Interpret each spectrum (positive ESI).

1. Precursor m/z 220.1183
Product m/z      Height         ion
   185.0809        1000  C9H13O4+
   153.0547         473   C8H9O3+
   135.0441         391   C8H7O2+
   203.0914         271  C9H15O5+
   125.0598         245   C7H9O2+
   167.0704         174  C9H11O3+
   101.0598          95   C5H9O2+
   107.0492          80    C7H7O+
   139.0753          59  C8H11O2+
    79.0544          55     C6H7+
   167.1068          54
   143.0703          35
    83.0493          31
   125.0961          31
    97.0649          30
Annotation: Likely formula C9H14O5 ([M+NH4]+, ion C9H18NO5+). (p = 0.98). Retention time: 166 s.

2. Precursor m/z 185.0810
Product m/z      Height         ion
   125.0597        1000   C7H9O2+
   139.0754         167  C8H11O2+
   111.0805         151   C7H11O+
    97.0648          91    C6H9O+
   167.0703          78  C9H11O3+
   121.0649          75    C8H9O+
   135.0441          53   C8H7O2+
   125.0959          51
    84.9598          49
   149.0598          42   C9H9O2+
   167.1068          40
   109.0649          40    C7H9O+
   185.0808          36 precursor
    85.0649          35
    79.0544          33     C6H7+
Annotation: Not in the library, but it fragments like Papyracillic acid A (C=C1C(C)C(C)(O)OC12OC(=O)C=C2OC) offset by -42.0106 = -C2H2O. Likely C9H12O4, observed as [M+H]+. The formula is firmer than the structure. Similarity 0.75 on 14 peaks. May be an in-source fragment of scan 1. Retention time: 165 s.

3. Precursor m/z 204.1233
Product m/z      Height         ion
   109.0648        1000    C7H9O+
   169.0860         746  C9H13O3+
   123.0804         246
    81.0701         134     C6H9+
   141.0909         117  C8H13O2+
   111.0441          88   C6H7O2+
   127.0753          59
   187.0965          31
Annotation: Ion formula C9H18NO4+; adduct and structure open. (p = 1.00). Retention time: 172 s.

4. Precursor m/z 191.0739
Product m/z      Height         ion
   173.0632        1000 C8H13O2S+
   191.0737         161 precursor
   145.0682         133  C7H13OS+
   123.0804          65
   155.0526          53  C8H11OS+
    95.0856          42    C7H11+
Annotation: Likely formula C8H14O3S ([M+H]+, ion C8H15O3S+). (p = 0.78). Retention time: 159 s.

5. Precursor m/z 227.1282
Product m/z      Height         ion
   151.0755        1000  C9H11O2+
   109.0649         950    C7H9O+
   169.0861         553  C9H13O3+
   149.0963         497
    90.9767         434
   167.1068         390 C10H15O2+
    99.0441         385   C5H7O2+
   209.1174         310 C12H17O3+
    95.0856         297    C7H11+
    95.0492         293    C6H7O+
   191.1066         291 C12H15O2+
   111.0442         266   C6H7O2+
   227.1270         256 precursor
   107.0857         219    C8H11+
   123.0805         213
   131.0856         181   C10H11+
   149.0599         144   C9H9O2+
    93.0699         142     C7H9+
   121.0649         141    C8H9O+
   167.0704         139  C9H11O3+
   127.0753         138
   163.0755         137 C10H11O2+
Annotation: Ion formula C12H19O4+; adduct and structure open. (p = 1.00). Retention time: 158 s.

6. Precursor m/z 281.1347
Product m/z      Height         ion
    88.0394        1000  C3H6NO2+
   195.1228         221  C8H19O5+
   281.1362         186 precursor
    89.0598         125   C4H9O2+
   133.0860          62
   238.1287          44 C9H20NO6+
   249.1486          43
Annotation: Likely formula C10H20N2O7 ([M+H]+, ion C10H21N2O7+). (p = 0.96). Retention time: 163 s.
Candidates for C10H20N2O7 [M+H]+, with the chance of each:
  2-[2-[2-(2-carbamoyloxyethoxy)ethoxy]ethoxy]ethyl carbamate, NC(=O)OCCOCCOCCOCCOC(N)=O: 0.35
  NC(=O)NC(=O)OCCOCCOCCOCCO (in silico): 0.12
  other: 0.53

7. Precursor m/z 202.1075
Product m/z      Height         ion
   125.0597        1000   C7H9O2+
   185.0809         616  C9H13O4+
   167.0703         382  C9H11O3+
   139.0753         139  C8H11O2+
   202.1073         101 precursor
   111.0804          49   C7H11O+
   121.0648          46    C8H9O+
Annotation: Likely formula C9H12O4 ([M+NH4]+, ion C9H16NO4+). (p = 0.98). Retention time: 161 s.
Candidates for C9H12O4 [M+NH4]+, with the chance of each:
  CC1(C2CCC(=O)O2)CCC(=O)O1 (in silico): 0.04
  Buergerinin G, CC12CC3OC(=O)CC3(CCO1)O2: 0.04
  3-(3-acetyl-2-oxooxolan-3-yl)propanal, CC(=O)C1(CCC=O)CCOC1=O: 0.03
  other: 0.89

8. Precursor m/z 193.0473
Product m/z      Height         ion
    87.0442        1000   C4H7O2+
   133.1012         734
   193.0473         729 precursor
   175.1118         249
   135.0804         187
   105.0700         152
    93.0700         142
   175.0753          98
   147.1169          96
   147.0807          89
   123.0806          85
    95.0857          76
   119.0856          60
   151.1122          57
   133.0646          52
    91.0543          49     C7H7+
   109.0650          49    C7H9O+
   157.1012          43
   165.1274          42
   107.0856          41
    99.0444          38
   151.0756          35
Annotation: Ion formula C8H10NaO4+; adduct and structure open. Another ion of the same compound would help confirm this. (p = 0.92). Retention time: 163 s.

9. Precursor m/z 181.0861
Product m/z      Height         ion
   181.0859        1000 precursor
   141.0546         352   C7H9O3+
   123.0440         158   C7H7O2+
   163.0755         147 C10H11O2+
    83.0493          77    C5H7O+
   121.0648          50    C8H9O+
   139.0754          50  C8H11O2+
   135.0804          47
   123.0205          39
    95.0492          32    C6H7O+
    93.0700          32     C7H9+
   111.9684          29
    99.0441          29   C5H7O2+
   123.0804          24
   111.0441          24   C6H7O2+
   105.0699          23     C8H9+
   107.0855          20    C8H11+
    82.9894          19
   111.0804          18   C7H11O+
   129.9787          13
   109.0649          12
   121.1009          11
Annotation: Ion formula C10H13O3+; adduct and structure open. (p = 1.00). Retention time: 165 s.

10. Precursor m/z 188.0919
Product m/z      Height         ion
   171.0652        1000  C8H11O4+
   153.0547         278   C8H9O3+
   109.0649         198    C7H9O+
   135.0441         174   C8H7O2+
   107.0492         101    C7H7O+
   125.0598          79   C7H9O2+
   146.0601          35
    79.0545          32
Annotation: Likely formula C8H10O4 ([M+NH4]+, ion C8H14NO4+). (p = 0.95). Retention time: 162 s.

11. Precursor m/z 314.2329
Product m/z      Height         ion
    86.0966        1000   C5H12N+
   314.2333         302 precursor
   114.0915         141  C6H12NO+
Annotation: Ion formula C17H32NO4+; adduct and structure open. Class: Carboxylic acids and derivatives. (p = 0.99). Retention time: 160 s.

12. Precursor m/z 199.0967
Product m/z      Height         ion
   135.0805        1000
    95.0492         867    C6H7O+
   153.0911         685  C9H13O2+
   139.0754         360  C8H11O2+
    93.0700         324     C7H9+
   163.0755         306 C10H11O2+
   107.0856         227    C8H11+
   109.0649         220    C7H9O+
   199.0965         205 precursor
   181.0860         177 C10H13O3+
   111.0805         143   C7H11O+
   121.0648         132    C8H9O+
    97.0649          93    C6H9O+
    79.0545          73     C6H7+
   123.0442          71   C7H7O2+
   141.0547          66   C7H9O3+
    99.0441          65   C5H7O2+
   123.0805          45
    91.0542          43     C7H7+
    95.0856          41    C7H11+
    99.0805          36
    83.0494          36
Annotation: Likely formula C10H14O4 ([M+H]+, ion C10H15O4+). (p = 0.86). Retention time: 171 s.

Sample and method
Mass spectrometer: Q Exactive
Study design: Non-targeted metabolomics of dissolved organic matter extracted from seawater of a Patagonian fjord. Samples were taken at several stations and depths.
Run type: blank
Study: DOM - Patagonia Fjord
